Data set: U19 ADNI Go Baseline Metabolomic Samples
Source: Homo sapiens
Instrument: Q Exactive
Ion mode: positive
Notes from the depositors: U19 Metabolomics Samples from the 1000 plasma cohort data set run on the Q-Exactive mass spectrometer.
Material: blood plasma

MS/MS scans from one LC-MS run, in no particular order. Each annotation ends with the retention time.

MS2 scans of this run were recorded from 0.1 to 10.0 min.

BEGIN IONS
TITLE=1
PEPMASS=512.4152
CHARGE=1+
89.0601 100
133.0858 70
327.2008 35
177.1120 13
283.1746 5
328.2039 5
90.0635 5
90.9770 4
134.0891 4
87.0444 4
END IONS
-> Likely formula C26H54O8 ([M+NH4]+, ion C26H58NO8+). Class: Organooxygen compounds. It comes off at 5.9 min.
Structure candidates for C26H54O8 [M+NH4]+, most likely first: Dodecylheptaglycol, CCCCCCCCCCCCOCCOCCOCCOCCOCCOCCOCCO: 0.30; CCCCCCCCCCC(C)OCCOCCOCCOCCOCCOCCOCCO (in silico): 0.05; other: 0.65
Assigned peaks: 89.0601 C4H9O2+; 133.0858 C6H13O3+; 177.1120 C8H17O4+; 283.1746 C12H27O7+; 327.2008 C14H31O8+ (C12H27N lost)

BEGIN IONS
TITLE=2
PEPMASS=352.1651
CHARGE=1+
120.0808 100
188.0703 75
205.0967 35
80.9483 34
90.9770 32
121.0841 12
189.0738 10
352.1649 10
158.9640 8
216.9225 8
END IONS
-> H-phe-trp-oh, NC(Cc1ccccc1)C(=O)NC(Cc1c[nH]c2ccccc12)C(=O)O or a close isomer (C20H21N3O3, [M+H]+). Class: Carboxylic acids and derivatives. It comes off at 2.9 min.
Structure candidates for C20H21N3O3 [M+H]+, most likely first: H-phe-trp-oh, NC(Cc1ccccc1)C(=O)NC(Cc1c[nH]c2ccccc12)C(=O)O: 0.98; other: 0.02
Assigned peaks: 120.0808 C8H10N+; 188.0703 C11H10NO2+ (C9H12N2O lost); 205.0967 C11H13N2O2+ (C9H9NO lost); 352.1649 C20H22N3O3+ precursor

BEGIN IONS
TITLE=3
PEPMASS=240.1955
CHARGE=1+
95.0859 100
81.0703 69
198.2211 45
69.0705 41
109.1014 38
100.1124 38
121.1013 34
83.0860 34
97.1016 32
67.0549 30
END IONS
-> Composition C14H26NO2+; not identified further. It comes off at 4.2 min.
Assigned peaks: 67.0549 C5H7+ (C9H19NO2 lost); 69.0705 C5H9+ (C9H17NO2 lost); 81.0703 C6H9+ (C8H17NO2 lost); 83.0860 C6H11+ (C8H15NO2 lost); 95.0859 C7H11+ (C7H15NO2 lost); 97.1016 C7H13+ (C7H13NO2 lost); 109.1014 C8H13+ (C6H13NO2 lost); 121.1013 C9H13+ (C5H13NO2 lost)

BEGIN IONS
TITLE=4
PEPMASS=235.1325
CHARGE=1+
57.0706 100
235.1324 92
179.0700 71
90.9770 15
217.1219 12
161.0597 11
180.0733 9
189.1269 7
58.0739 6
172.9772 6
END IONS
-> Likely formula C14H18O3 ([M+H]+, ion C14H19O3+). It comes off at 4.6 min.
Structure candidates for C14H18O3 [M+H]+, most likely first: 7-tert-butyl-5,8-dihydroxy-3,4-dihydro-2H-naphthalen-1-one, CC(C)(C)c1cc(O)c2c(c1O)C(=O)CCC2: 0.09; 1-(3-acetyl-5-tert-butyl-2-hydroxyphenyl)ethanone, CC(=O)c1cc(C(C)(C)C)cc(C(C)=O)c1O: 0.04; CC(C)(C)c1cc(C(=O)O)c(O)c2c1CCC2: 0.04; other: 0.83
Assigned peaks: 57.0706 C4H9+ (C10H10O3 lost); 161.0597 C10H9O2+ (C4H10O lost); 179.0700 C10H11O3+ (C4H8 lost); 189.1269 C13H17O+ (CH2O2 lost); 217.1219 C14H17O2+ (H2O lost); 235.1324 C14H19O3+ precursor

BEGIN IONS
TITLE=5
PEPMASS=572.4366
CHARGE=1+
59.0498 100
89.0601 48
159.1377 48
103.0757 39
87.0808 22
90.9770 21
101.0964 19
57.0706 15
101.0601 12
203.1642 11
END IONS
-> Likely formula C28H58O10 ([M+NH4]+, ion C28H62NO10+). Class: Organooxygen compounds. It comes off at 4.9 min.
Assigned peaks: 57.0706 C4H9+; 59.0498 C3H7O+; 87.0808 C5H11O+; 89.0601 C4H9O2+; 101.0601 C5H9O2+; 101.0964 C6H13O+; 103.0757 C5H11O2+; 159.1377 C9H19O2+; 203.1642 C11H23O3+

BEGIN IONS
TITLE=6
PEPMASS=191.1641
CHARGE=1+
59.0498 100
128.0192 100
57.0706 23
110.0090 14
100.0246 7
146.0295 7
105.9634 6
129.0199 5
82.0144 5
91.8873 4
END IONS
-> Likely formula C10H22O3 ([M+H]+, ion C10H23O3+). Class: Organooxygen compounds. It comes off at 3.6 min.
Structure candidates for C10H22O3 [M+H]+, most likely first: 1-(1-butoxypropan-2-yloxy)propan-2-ol, CCCCOCC(C)OCC(C)O: 0.27; 2-(2-butoxypropoxy)propan-1-ol, CCCCOC(C)COC(C)CO: 0.05; 3-(3-butoxypropoxy)propan-1-ol, CCCCOCCCOCCCO (in silico): 0.03; 1-(2-butoxypropoxy)propan-2-ol, CCCCOC(C)COCC(C)O: 0.03; other: 0.62
Assigned peaks: 57.0706 C4H9+ (C6H14O3 lost); 59.0498 C3H7O+ (C7H16O2 lost)

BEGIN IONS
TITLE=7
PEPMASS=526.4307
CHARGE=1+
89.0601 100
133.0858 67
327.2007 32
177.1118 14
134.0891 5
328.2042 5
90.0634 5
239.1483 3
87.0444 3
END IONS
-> Likely formula C27H56O8 ([M+NH4]+, ion C27H60NO8+). Class: Organooxygen compounds. It comes off at 6.2 min.
Structure candidates for C27H56O8 [M+NH4]+, most likely first: CCCCCCCCCCCCCOCCOCCOCCOCCOCCOCCOCCO: 0.19; CCCCCCCCCCCC(C)OCCOCCOCCOCCOCCOCCOCCO (in silico): 0.10; other: 0.71
Assigned peaks: 327.2007 C14H31O8+ (C13H29N lost)

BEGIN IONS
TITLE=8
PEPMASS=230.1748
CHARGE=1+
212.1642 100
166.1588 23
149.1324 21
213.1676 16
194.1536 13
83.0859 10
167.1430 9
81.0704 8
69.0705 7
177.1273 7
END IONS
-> Likely formula C12H23NO3 ([M+H]+, ion C12H24NO3+). Class: Fatty Acyls. It comes off at 3.5 min.
Structure candidates for C12H23NO3 [M+H]+, most likely first: 12-amino-12-oxododecanoic acid, NC(=O)CCCCCCCCCCC(=O)O (in silico): 0.21; other: 0.79
Assigned peaks: 69.0705 C5H9+ (C7H15NO3 lost); 81.0704 C6H9+ (C6H15NO3 lost); 83.0859 C6H11+ (C6H13NO3 lost); 149.1324 C11H17+ (CH7NO3 lost); 166.1588 C11H20N+ (CH2O2 + H2O lost); 167.1430 C11H19O+ (CH5NO2 lost); 177.1273 C12H17O+ (2 H2O + NH3 lost); 194.1536 C12H20NO+ (2 H2O lost); 212.1642 C12H22NO2+ (H2O lost)

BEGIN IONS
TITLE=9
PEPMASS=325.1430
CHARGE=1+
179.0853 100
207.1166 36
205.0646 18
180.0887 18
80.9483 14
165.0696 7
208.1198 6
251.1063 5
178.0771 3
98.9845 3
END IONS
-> Likely formula C20H20O4 ([M+H]+, ion C20H21O4+). It comes off at 5.4 min.
Structure candidates for C20H20O4 [M+H]+, most likely first: ethyl 9-(2-ethoxy-2-oxoethyl)fluorene-9-carboxylate, CCOC(=O)CC1(C(=O)OCC)c2ccccc2-c2ccccc21: 0.30; CCOC(=O)C1(C(=O)OCC)Cc2ccccc2-c2ccccc21 (in silico): 0.08; diethyl 2-(9H-fluoren-9-yl)propanedioate, CCOC(=O)C(C(=O)OCC)C1c2ccccc2-c2ccccc21: 0.07; other: 0.55
Assigned peaks: 165.0696 C13H9+ (C7H12O4 lost); 179.0853 C14H11+ (C6H10O4 lost); 205.0646 C15H9O+ (C5H12O3 lost); 207.1166 C16H15+ (C4H6O4 lost); 251.1063 C17H15O2+ (C3H6O2 lost)

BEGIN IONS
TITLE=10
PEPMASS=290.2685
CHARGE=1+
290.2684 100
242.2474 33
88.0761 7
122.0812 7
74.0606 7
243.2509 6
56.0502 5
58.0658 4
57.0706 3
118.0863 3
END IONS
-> Likely formula C16H35NO3 ([M+H]+, ion C16H36NO3+). Class: Organonitrogen compounds. It comes off at 4.4 min.
Structure candidates for C16H35NO3 [M+H]+, most likely first: N,N-bis(2-hydroxyethyl)dodecan-1-amine oxide, CCCCCCCCCCCC[N+]([O-])(CCO)CCO: 0.49; other: 0.51
Assigned peaks: 56.0502 C3H6N+; 57.0706 C4H9+; 58.0658 C3H8N+; 74.0606 C3H8NO+; 88.0761 C4H10NO+; 118.0863 C5H12NO2+ (C11H24O lost); 122.0812 C4H12NO3+ (C12H24 lost); 242.2474 C15H32NO+ (CH4O2 lost); 290.2684 C16H36NO3+ precursor

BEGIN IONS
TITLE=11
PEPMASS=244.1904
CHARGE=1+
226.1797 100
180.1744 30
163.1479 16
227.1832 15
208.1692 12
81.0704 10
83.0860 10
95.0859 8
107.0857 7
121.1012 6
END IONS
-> Likely formula C13H25NO3 ([M+H]+, ion C13H26NO3+). Class: Fatty Acyls. It comes off at 3.8 min.
Structure candidates for C13H25NO3 [M+H]+, most likely first: 13-amino-13-oxotridecanoic acid, NC(=O)CCCCCCCCCCCC(=O)O (in silico): 0.21; other: 0.79
Assigned peaks: 81.0704 C6H9+ (C7H17NO3 lost); 83.0860 C6H11+ (C7H15NO3 lost); 95.0859 C7H11+ (C6H15NO3 lost); 107.0857 C8H11+ (C5H15NO3 lost); 121.1012 C9H13+ (C4H13NO3 lost); 163.1479 C12H19+ (CH7NO3 lost); 180.1744 C12H22N+ (CH2O2 + H2O lost); 208.1692 C13H22NO+ (2 H2O lost); 226.1797 C13H24NO2+ (H2O lost)

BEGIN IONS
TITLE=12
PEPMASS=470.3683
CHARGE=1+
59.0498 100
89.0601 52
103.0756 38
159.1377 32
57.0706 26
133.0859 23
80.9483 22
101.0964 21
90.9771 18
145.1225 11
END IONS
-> Likely formula C23H48O8 ([M+NH4]+, ion C23H52NO8+). Class: Organooxygen compounds. It comes off at 4.6 min.
Structure candidates for C23H48O8 [M+NH4]+, most likely first: CCCCOCCCOCCOCCOCCOCCOCCOCCOCCCC (in silico): 0.08; CCCCCOCCOCCOCCOCCOCCOCCOCCOCCCC: 0.04; other: 0.88
Assigned peaks: 57.0706 C4H9+; 59.0498 C3H7O+; 89.0601 C4H9O2+; 101.0964 C6H13O+; 103.0756 C5H11O2+; 133.0859 C6H13O3+; 145.1225 C8H17O2+; 159.1377 C9H19O2+

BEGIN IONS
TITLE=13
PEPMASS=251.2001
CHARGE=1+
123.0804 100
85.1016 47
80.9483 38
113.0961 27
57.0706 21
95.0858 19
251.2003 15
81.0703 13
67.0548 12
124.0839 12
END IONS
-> Composition C16H27O2+; not identified further. It comes off at 5.6 min.
Assigned peaks: 57.0706 C4H9+ (C12H18O2 lost); 67.0548 C5H7+ (C11H20O2 lost); 81.0703 C6H9+ (C10H18O2 lost); 85.1016 C6H13+ (C10H14O2 lost); 95.0858 C7H11+ (C9H16O2 lost); 113.0961 C7H13O+ (C9H14O lost); 123.0804 C8H11O+ (C8H16O lost); 251.2003 C16H27O2+ precursor

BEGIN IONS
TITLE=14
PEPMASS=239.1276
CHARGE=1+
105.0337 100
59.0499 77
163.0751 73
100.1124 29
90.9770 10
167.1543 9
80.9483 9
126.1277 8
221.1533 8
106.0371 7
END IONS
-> Likely formula C13H18O4 ([M+H]+, ion C13H19O4+). Class: Benzene and substituted derivatives. It comes off at 3.8 min.
Structure candidates for C13H18O4 [M+H]+, most likely first: 1-(1-hydroxypropan-2-yloxy)propan-2-yl benzoate, CC(CO)OCC(C)OC(=O)c1ccccc1: 0.05; 3-(3-hydroxypropoxy)propyl benzoate, O=C(OCCCOCCCO)c1ccccc1: 0.04; 1-(2-hydroxypropoxy)propan-2-yl benzoate, CC(O)COCC(C)OC(=O)c1ccccc1: 0.03; other: 0.88
Assigned peaks: 59.0499 C3H7O+ (C10H12O3 lost); 105.0337 C7H5O+ (C6H14O3 lost); 163.0751 C10H11O2+ (C3H8O2 lost)

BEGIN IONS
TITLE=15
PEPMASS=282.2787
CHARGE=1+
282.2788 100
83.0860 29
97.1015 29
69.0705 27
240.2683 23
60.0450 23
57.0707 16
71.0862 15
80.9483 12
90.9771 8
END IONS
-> Composition C18H36NO+; not identified further. It comes off at 5.3 min.
Structure candidates, most likely first: CCCCCCC=CCCCCCCCCNC(C)=O as [M+H]+ (in silico): 0.08; N-[(2S,3R)-3-hydroxyhexadecan-2-yl]acetamide, CCCCCCCCCCCCCC(O)C(C)NC(C)=O as [M+H-H2O]+: 0.04; other: 0.88
Assigned peaks: 57.0707 C4H9+; 60.0450 C2H6NO+; 69.0705 C5H9+; 71.0862 C5H11+; 83.0860 C6H11+ (C12H25NO lost); 97.1015 C7H13+ (C11H23NO lost); 240.2683 C16H34N+ (C2H2O lost); 282.2788 C18H36NO+ precursor

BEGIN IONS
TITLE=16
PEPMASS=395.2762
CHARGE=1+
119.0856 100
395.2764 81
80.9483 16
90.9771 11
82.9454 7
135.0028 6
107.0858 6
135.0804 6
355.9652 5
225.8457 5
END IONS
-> Likely formula C21H40O5 ([M+Na]+, ion C21H40NaO5+). Another ion of the same compound would help confirm this. It comes off at 5.6 min.
Assigned peaks: 107.0858 C8H11+; 119.0856 C9H11+; 135.0804 C9H11O+; 395.2764 C21H40NaO5+ precursor

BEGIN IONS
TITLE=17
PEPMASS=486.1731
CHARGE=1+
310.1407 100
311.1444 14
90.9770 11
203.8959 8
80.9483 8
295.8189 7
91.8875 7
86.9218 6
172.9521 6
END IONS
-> Likely formula C23H29NO9 ([M+Na]+, ion C23H29NNaO9+). Class: Organooxygen compounds. Another ion of the same compound would help confirm this. It comes off at 3.3 min.
Assigned peaks: 310.1407 C17H21NNaO3+ (C6H8O6 lost)

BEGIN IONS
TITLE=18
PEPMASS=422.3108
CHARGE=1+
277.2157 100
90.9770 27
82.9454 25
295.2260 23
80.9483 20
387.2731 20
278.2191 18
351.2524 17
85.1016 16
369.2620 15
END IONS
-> Likely formula C21H40O7 ([M+NH4]+, ion C21H44NO7+). Class: Fatty Acyls. It comes off at 3.8 min.
Assigned peaks: 85.1016 C6H13+; 277.2157 C18H29O2+ (C3H15NO5 lost); 295.2260 C18H31O3+ (C3H13NO4 lost); 351.2524 C21H35O4+ (H9NO3 lost)

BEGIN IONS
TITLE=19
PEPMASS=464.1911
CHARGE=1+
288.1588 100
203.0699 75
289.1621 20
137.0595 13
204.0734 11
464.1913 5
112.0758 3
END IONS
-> Likely formula C23H29NO9 ([M+H]+, ion C23H30NO9+). Class: Organooxygen compounds. It comes off at 3.3 min.
Structure candidates for C23H29NO9 [M+H]+, most likely first: COc1cc(C=CC=CC(=O)N2CCCCC2)ccc1OC1OC(C(=O)O)C(O)C(O)C1O (in silico): 0.21; COc1ccc(C=CC=CC(=O)N2CCCCC2)cc1OC1OC(C(=O)O)C(O)C(O)C1O (in silico): 0.03; other: 0.76
Assigned peaks: 137.0595 C8H9O2+; 203.0699 C12H11O3+; 288.1588 C17H22NO3+ (C6H8O6 lost); 464.1913 C23H30NO9+ precursor

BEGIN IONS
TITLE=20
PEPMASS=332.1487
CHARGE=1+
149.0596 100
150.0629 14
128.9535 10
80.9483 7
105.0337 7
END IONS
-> Best structure, with high confidence: Diethylene glycol dibenzoate, O=C(OCCOCCOC(=O)c1ccccc1)c1ccccc1 (C18H18O5, [M+NH4]+). Class: Benzene and substituted derivatives. It comes off at 5.0 min.
Structure candidates for C18H18O5 [M+NH4]+, most likely first: Diethylene glycol dibenzoate, O=C(OCCOCCOC(=O)c1ccccc1)c1ccccc1: 0.96; other: 0.04
Assigned peaks: 105.0337 C7H5O+ benzoyl; 149.0596 C9H9O2+ (piece *CCOC(=O)c1ccccc1)

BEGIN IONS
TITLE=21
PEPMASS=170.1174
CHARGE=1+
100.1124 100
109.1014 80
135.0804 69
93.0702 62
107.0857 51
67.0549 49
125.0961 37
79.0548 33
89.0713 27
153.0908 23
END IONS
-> Best ion formula, uncertain: C9H16NO2+. It comes off at 5.9 min.
Assigned peaks: 67.0549 C5H7+ (C4H9NO2 lost); 79.0548 C6H7+ (C3H9NO2 lost); 93.0702 C7H9+ (C2H7NO2 lost); 100.1124 C6H14N+ (C3H2O2 lost); 107.0857 C8H11+ (CH5NO2 lost); 109.1014 C8H13+ (CH3NO2 lost); 125.0961 C8H13O+ (CH3NO lost); 135.0804 C9H11O+ (H2O + NH3 lost); 153.0908 C9H13O2+ (NH3 lost)

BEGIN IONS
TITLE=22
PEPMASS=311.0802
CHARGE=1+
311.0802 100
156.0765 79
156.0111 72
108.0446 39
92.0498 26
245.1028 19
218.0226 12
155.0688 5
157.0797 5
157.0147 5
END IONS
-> C12H14N4O4S, seen as [M+H]+. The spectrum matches Sulfadimethoxine, COc1cc(NS(=O)(=O)c2ccc(N)cc2)nc(OC)n1 (MSI level 2). The spectrum does not separate it from Sulfadoxine (COc1ncnc(NS(=O)(=O)c2ccc(N)cc2)c1OC). Belongs to Benzene and substituted derivatives. It comes off at 3.4 min.
Assigned peaks: 92.0498 C6H6N+; 108.0446 C6H6NO+; 156.0111 C6H6NO2S+ (C6H9N3O2 lost); 156.0765 C6H10N3O2+ (C6H5NO2S lost); 218.0226 C6H8N3O4S+ (C6H7N lost); 245.1028 C12H13N4O2+ (H2O2S lost); 311.0802 C12H15N4O4S+ precursor

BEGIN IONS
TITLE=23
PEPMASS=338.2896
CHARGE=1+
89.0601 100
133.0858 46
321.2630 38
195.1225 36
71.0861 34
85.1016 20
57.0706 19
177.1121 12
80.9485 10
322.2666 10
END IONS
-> Likely formula C17H36O5 ([M+NH4]+, ion C17H40NO5+). Class: Organooxygen compounds. It comes off at 5.0 min.
Structure candidates for C17H36O5 [M+NH4]+, most likely first: 2-[2-[2-(2-nonoxyethoxy)ethoxy]ethoxy]ethanol, CCCCCCCCCOCCOCCOCCOCCO: 0.29; 2-[2-[2-[2-(7-methyloctoxy)ethoxy]ethoxy]ethoxy]ethanol, CC(C)CCCCCCOCCOCCOCCOCCO: 0.18; 2-[2-[2-[2-(6-methyloctoxy)ethoxy]ethoxy]ethoxy]ethanol, CCC(C)CCCCCOCCOCCOCCOCCO: 0.09; other: 0.44
Assigned peaks: 57.0706 C4H9+; 71.0861 C5H11+; 85.1016 C6H13+; 195.1225 C8H19O5+ (C9H21N lost); 321.2630 C17H37O5+ (NH3 lost)

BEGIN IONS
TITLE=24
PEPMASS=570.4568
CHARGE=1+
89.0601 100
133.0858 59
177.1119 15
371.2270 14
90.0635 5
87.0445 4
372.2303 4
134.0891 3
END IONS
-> Likely formula C29H60O9 ([M+NH4]+, ion C29H64NO9+). Class: Organooxygen compounds. It comes off at 6.1 min.
Structure candidates for C29H60O9 [M+NH4]+, most likely first: CCCCCCCCCCCC(C)OCCOCCOCCOCCOCCOCCOCCOCCO: 0.26; CCCCCCCCCCCCCOCCOCCOCCOCCOCCOCCOCCOCCO: 0.14; CCCCCCCCCCC(CC)OCCOCCOCCOCCOCCOCCOCCOCCO (in silico): 0.04; CCCCCCC(CCCCCC)OCCOCCOCCOCCOCCOCCOCCOCCO (in silico): 0.03; other: 0.53
Assigned peaks: 89.0601 C4H9O2+; 133.0858 C6H13O3+; 177.1119 C8H17O4+; 371.2270 C16H35O9+ (C13H29N lost)

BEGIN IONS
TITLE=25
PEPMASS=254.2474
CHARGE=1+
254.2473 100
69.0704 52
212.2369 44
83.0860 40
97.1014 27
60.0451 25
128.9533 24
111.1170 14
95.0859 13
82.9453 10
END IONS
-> Composition C16H32NO+; not identified further. It comes off at 4.6 min.
Structure candidates, most likely first: N-[(Z)-tetradec-9-enyl]acetamide, CCCCC=CCCCCCCCCNC(C)=O as [M+H]+: 0.12; N-(3-hydroxytetradecan-2-yl)acetamide, CCCCCCCCCCCC(O)C(C)NC(C)=O as [M+H-H2O]+: 0.07; other: 0.81
Assigned peaks: 60.0451 C2H6NO+ (C14H26 lost); 69.0704 C5H9+ (C11H23NO lost); 83.0860 C6H11+ (C10H21NO lost); 95.0859 C7H11+ (C9H21NO lost); 97.1014 C7H13+ (C9H19NO lost); 111.1170 C8H15+ (C8H17NO lost); 212.2369 C14H30N+ (C2H2O lost); 254.2473 C16H32NO+ precursor

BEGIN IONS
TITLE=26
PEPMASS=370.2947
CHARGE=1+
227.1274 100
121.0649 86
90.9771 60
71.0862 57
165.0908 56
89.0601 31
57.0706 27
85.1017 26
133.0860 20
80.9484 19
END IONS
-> Likely formula C21H36O4 ([M+NH4]+, ion C21H40NO4+). Class: Phenol ethers. It comes off at 5.9 min.
Structure candidates for C21H36O4 [M+NH4]+, most likely first: CCCCCCC(C)(C)c1ccc(OCCOCCOCCO)cc1: 0.30; other: 0.70
Assigned peaks: 57.0706 C4H9+; 71.0862 C5H11+; 85.1017 C6H13+; 121.0649 C8H9O+; 165.0908 C10H13O2+; 227.1274 C12H19O4+ (C9H21N lost)

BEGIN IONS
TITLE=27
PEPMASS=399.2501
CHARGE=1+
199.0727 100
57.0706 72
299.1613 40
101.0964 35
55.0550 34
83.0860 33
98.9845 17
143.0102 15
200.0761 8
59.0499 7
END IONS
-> Best structure, with high confidence: Tri(butoxyethyl)phosphate, CCCCOCCOP(=O)(OCCOCCCC)OCCOCCCC (C18H39O7P, [M+H]+). Class: Organic phosphoric acids and derivatives. It comes off at 5.6 min.
Structure candidates for C18H39O7P [M+H]+, most likely first: Tri(butoxyethyl)phosphate, CCCCOCCOP(=O)(OCCOCCCC)OCCOCCCC: 0.97; other: 0.03
Assigned peaks: 55.0550 C4H7+; 57.0706 C4H9+ (piece *CCCC); 59.0499 C3H7O+; 83.0860 C6H11+; 98.9845 H4O4P+; 101.0964 C6H13O+ (piece *CCOCCCC); 143.0102 C2H8O5P+; 199.0727 C6H16O5P+; 299.1613 C12H28O6P+ (piece *OP(=O)(OCCOCCCC)OCCOCCCC)

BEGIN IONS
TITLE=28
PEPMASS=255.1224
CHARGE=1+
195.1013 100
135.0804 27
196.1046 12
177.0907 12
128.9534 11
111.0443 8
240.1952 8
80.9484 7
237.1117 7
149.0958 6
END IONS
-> Likely formula C13H18O5 ([M+H]+, ion C13H19O5+). It comes off at 3.6 min.
Structure candidates for C13H18O5 [M+H]+, most likely first: 3,4-dimethyl-5-carboxyethyl-2-furanbutanoic acid, Cc1c(CCCC(=O)O)oc(CCC(=O)O)c1C: 0.49; 4-methyl-5-carboxyethyl-2-furanpentanoic acid, Cc1cc(CCCCC(=O)O)oc1CCC(=O)O: 0.11; other: 0.40
Assigned peaks: 111.0443 C6H7O2+ (C7H12O3 lost); 135.0804 C9H11O+ (C4H8O4 lost); 149.0958 C10H13O+ (C3H6O4 lost); 177.0907 C11H13O2+ (C2H6O3 lost); 195.1013 C11H15O3+ (C2H4O2 lost); 237.1117 C13H17O4+ (H2O lost)

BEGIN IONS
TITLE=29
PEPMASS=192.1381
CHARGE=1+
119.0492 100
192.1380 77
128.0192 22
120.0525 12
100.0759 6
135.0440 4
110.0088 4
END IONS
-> Composition C12H18NO+; not identified further. Class: Benzene and substituted derivatives. It comes off at 3.9 min.
Assigned peaks: 100.0759 C5H10NO+ (C7H8 lost); 119.0492 C8H7O+ (C4H11N lost); 192.1380 C12H18NO+ precursor

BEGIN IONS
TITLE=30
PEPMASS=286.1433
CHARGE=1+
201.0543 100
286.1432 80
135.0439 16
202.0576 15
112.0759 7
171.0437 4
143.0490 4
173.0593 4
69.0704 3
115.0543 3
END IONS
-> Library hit: Piperine; C17H19NO3; [M+H]+; O=C(C=CC=Cc1ccc2c(c1)OCO2)N1CCCCC1. Compound class: Alkaloids and derivatives. It comes off at 4.6 min.
Assigned peaks: 112.0759 C6H10NO+ (piece *C(=O)N1CCCCC1); 115.0543 C9H7+ (C8H13NO3 lost); 135.0439 C8H7O2+ (C9H13NO lost); 143.0490 C10H7O+ (C7H13NO2 lost); 171.0437 C11H7O2+ (C6H13NO lost); 173.0593 C11H9O2+ (piece *C=CC=Cc1ccc2c(c1)OCO2); 201.0543 C12H9O3+ (piece *C(=O)C=CC=Cc1ccc2c(c1)OCO2); 286.1432 C17H20NO3+ precursor

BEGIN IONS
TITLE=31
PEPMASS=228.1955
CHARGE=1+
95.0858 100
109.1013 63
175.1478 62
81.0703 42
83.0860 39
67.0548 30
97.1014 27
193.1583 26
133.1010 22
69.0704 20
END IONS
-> Composition C13H26NO2+; not identified further. Class: Fatty Acyls. It comes off at 4.1 min.
Assigned peaks: 67.0548 C5H7+ (C8H19NO2 lost); 69.0704 C5H9+ (C8H17NO2 lost); 81.0703 C6H9+ (C7H17NO2 lost); 83.0860 C6H11+ (C7H15NO2 lost); 95.0858 C7H11+ (C6H15NO2 lost); 97.1014 C7H13+ (C6H13NO2 lost); 109.1013 C8H13+ (C5H13NO2 lost); 133.1010 C10H13+ (C3H13NO2 lost); 175.1478 C13H19+ (2 H2O + NH3 lost); 193.1583 C13H21O+ (H2O + NH3 lost)

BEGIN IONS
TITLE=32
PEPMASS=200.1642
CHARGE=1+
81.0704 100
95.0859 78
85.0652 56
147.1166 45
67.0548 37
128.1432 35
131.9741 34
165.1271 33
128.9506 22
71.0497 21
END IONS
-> Composition C11H22NO2+; not identified further. It comes off at 3.4 min.
Assigned peaks: 67.0548 C5H7+ (C6H15NO2 lost); 71.0497 C4H7O+ (C7H15NO lost); 81.0704 C6H9+ (C5H13NO2 lost); 85.0652 C5H9O+ (C6H13NO lost); 95.0859 C7H11+ (C4H11NO2 lost); 147.1166 C11H15+ (2 H2O + NH3 lost); 165.1271 C11H17O+ (H2O + NH3 lost)

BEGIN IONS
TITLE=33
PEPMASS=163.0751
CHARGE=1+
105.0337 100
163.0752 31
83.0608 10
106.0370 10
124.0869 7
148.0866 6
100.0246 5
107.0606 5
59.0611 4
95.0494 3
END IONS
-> Composition C10H11O2+; not identified further. May be an in-source fragment. It comes off at 5.5 min.
Assigned peaks: 105.0337 C7H5O+ (C3H6O lost); 163.0752 C10H11O2+ precursor

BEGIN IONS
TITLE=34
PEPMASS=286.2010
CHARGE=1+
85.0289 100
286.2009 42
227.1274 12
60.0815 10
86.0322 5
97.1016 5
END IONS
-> Composition C15H28NO4+; not identified further. Class: Fatty Acyls. It comes off at 3.1 min.
Assigned peaks: 60.0815 C3H10N+; 85.0289 C4H5O2+; 97.1016 C7H13+ (C8H15NO4 lost); 227.1274 C12H19O4+ (C3H9N lost); 286.2009 C15H28NO4+ precursor

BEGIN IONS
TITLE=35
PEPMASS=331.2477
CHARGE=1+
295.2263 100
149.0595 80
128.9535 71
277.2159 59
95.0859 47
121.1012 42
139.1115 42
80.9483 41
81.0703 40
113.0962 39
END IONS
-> Likely formula C18H34O5 ([M+H]+, ion C18H35O5+). It comes off at 4.4 min.
Assigned peaks: 81.0703 C6H9+; 95.0859 C7H11+; 113.0962 C7H13O+; 121.1012 C9H13+; 139.1115 C9H15O+ (C9H20O4 lost); 149.0595 C9H9O2+ (C9H26O3 lost); 277.2159 C18H29O2+ (3 H2O lost); 295.2263 C18H31O3+ (2 H2O lost)
